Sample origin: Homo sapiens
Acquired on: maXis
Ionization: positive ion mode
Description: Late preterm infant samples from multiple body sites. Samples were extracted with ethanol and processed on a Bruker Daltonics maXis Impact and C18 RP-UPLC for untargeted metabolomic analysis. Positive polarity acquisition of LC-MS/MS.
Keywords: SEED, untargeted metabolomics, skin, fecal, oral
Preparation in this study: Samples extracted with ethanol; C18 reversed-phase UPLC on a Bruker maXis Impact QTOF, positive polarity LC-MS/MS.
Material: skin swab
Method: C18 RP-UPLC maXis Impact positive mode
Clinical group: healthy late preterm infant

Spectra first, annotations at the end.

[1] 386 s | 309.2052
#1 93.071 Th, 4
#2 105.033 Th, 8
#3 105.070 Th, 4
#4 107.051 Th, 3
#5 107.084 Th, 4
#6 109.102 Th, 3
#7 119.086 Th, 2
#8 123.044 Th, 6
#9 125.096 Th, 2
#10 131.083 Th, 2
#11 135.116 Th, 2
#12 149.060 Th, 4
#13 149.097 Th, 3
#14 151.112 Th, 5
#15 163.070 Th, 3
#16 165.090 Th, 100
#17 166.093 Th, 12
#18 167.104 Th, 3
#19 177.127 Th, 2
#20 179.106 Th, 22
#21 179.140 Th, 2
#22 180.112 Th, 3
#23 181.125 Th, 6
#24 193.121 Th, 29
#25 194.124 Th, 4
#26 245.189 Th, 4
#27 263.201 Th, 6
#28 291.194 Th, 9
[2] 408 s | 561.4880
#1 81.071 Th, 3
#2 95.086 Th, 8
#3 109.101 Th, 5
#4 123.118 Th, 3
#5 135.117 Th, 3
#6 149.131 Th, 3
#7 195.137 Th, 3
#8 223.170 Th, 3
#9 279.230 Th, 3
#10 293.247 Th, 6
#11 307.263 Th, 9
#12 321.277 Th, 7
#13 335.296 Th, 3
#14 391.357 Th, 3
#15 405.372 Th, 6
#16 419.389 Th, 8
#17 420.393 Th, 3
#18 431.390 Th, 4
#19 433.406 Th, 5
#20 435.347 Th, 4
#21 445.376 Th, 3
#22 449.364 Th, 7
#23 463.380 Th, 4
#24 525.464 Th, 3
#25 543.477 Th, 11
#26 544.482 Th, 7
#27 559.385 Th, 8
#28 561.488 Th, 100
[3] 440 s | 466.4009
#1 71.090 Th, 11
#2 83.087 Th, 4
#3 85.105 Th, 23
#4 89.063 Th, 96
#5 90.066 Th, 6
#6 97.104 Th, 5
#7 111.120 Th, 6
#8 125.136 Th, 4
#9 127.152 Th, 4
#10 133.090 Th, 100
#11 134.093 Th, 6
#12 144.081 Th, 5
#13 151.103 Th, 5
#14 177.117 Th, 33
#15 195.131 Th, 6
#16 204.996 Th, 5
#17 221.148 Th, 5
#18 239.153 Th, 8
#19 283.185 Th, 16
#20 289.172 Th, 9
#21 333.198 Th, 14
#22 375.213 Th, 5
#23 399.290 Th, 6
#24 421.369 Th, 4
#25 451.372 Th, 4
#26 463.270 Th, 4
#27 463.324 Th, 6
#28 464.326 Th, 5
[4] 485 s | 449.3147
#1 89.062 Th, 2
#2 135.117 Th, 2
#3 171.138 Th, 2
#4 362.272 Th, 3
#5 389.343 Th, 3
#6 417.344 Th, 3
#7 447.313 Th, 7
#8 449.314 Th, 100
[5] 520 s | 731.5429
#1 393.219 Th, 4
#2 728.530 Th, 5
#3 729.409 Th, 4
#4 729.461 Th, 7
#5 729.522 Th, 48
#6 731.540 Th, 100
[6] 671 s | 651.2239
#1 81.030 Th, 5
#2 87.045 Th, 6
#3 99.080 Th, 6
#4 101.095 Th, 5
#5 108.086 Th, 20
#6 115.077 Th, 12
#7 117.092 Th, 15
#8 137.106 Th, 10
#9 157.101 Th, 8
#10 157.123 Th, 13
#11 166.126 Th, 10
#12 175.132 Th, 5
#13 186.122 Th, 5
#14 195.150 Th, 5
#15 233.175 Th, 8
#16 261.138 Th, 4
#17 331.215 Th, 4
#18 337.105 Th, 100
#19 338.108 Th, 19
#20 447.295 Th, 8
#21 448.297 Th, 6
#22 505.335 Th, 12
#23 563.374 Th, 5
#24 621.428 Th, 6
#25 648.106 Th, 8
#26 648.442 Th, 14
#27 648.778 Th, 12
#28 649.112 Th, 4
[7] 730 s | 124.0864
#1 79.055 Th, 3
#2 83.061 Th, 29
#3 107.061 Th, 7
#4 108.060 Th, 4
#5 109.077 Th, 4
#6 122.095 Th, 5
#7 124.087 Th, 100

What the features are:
1 (309.2052): C18H29O4+; most likely C18H28O4 as [M+H]+. No structure assigned. (p = 0.96).
Fragment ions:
- 105.033 C7H5O+
- 107.084 C8H11+
- 123.044 C7H7O2+
- 151.112 C10H15O+
- 165.090 C10H13O2+
- 179.106 C11H15O2+
- 193.121 C12H17O2+
- 263.201 C17H27O2+
- 291.194 C18H27O3+
2 (561.4880): The ion is C36H65O4+. Class: Fatty Acyls.
Fragment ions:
- 81.071 C6H9+
- 95.086 C7H11+
- 109.101 C8H13+
- 123.118 C9H15+
- 135.117 C10H15+
- 149.131 C11H17+
- 195.137 C12H19O2+
- 223.170 C14H23O2+
- 279.230 C18H31O2+
- 293.247 C19H33O2+
- 307.263 C20H35O2+
- 321.277 C21H37O2+
- 335.296 C22H39O2+
- 391.357 C26H47O2+
- 405.372 C27H49O2+
- 419.389 C28H51O2+
- 431.390 C29H51O2+
- 433.406 C29H53O2+
- 435.347 C27H47O4+
- 449.364 C28H49O4+
- 463.380 C29H51O4+
- 525.464 C36H61O2+
- 543.477 C36H63O3+
- 561.488 C36H65O4+ (precursor)
3 (466.4009): No annotation.
4 (449.3147): No annotation.
5 (731.5429): Unassigned.
6 (651.2239): The ion is C36H36NaO10+.
Fragment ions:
- 81.030 C3H6NaO+
- 87.045 C4H7O2+
- 99.080 C6H11O+
- 101.095 C6H13O+
- 115.077 C6H11O2+
- 117.092 C6H13O2+
- 157.101 C12H13+
- 157.123 C9H17O2+
- 175.132 C9H19O3+
- 233.175 C12H25O4+
7 (124.0864): The ion is C6H10N3+.
Fragment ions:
- 83.061 C4H7N2+
- 107.061 C6H7N2+
- 124.087 C6H10N3+ (precursor)
